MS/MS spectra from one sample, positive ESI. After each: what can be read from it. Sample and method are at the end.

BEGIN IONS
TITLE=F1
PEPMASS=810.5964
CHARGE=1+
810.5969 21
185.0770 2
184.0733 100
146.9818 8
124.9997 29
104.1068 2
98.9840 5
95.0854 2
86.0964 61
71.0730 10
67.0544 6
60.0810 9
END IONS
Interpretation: Ion C46H85NO8P+, likely [M+H]+ of C46H84NO8P; structure open. Class: Glycerophospholipids. RT 14.1 min.
Peak formulas, by exact mass: m/z 810.5969 C46H85NO8P+ (precursor); m/z 184.0733 C5H15NO4P+; m/z 124.9997 C2H6O4P+; m/z 98.9840 H4O4P+; m/z 86.0964 C5H12N+; m/z 67.0544 C5H7+; m/z 60.0810 C3H10N+

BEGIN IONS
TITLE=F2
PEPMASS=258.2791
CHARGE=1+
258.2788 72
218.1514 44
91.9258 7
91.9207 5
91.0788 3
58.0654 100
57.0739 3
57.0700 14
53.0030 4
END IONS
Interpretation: Ion formula C16H36NO+; adduct and structure open. RT 14.1 min.
Peak formulas, by exact mass: m/z 258.2788 C16H36NO+ (precursor); m/z 58.0654 C3H8N+; m/z 57.0700 C4H9+

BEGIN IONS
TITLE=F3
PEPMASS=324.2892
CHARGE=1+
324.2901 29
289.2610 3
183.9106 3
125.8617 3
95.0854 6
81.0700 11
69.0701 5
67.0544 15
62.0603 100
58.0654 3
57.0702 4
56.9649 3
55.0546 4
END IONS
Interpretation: Fragments are those of a N-acylethanolamine. Mass fits NAE 18:2, C20H37NO2, as [M+H]+. RT 14.2 min.
Peak formulas, by exact mass: m/z 324.2901 C20H38NO2+ (precursor); m/z 95.0854 C7H11+; m/z 81.0700 C6H9+; m/z 69.0701 C5H9+; m/z 67.0544 C5H7+; m/z 62.0603 C2H8NO+; m/z 55.0546 C4H7+

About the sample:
Species: Homo sapiens
Acquired on: Q Exactive
Study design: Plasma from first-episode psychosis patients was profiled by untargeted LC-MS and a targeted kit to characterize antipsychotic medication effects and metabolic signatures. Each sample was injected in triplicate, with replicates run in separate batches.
Clinical group: first episode psychosis
Material: plasma
Dataset: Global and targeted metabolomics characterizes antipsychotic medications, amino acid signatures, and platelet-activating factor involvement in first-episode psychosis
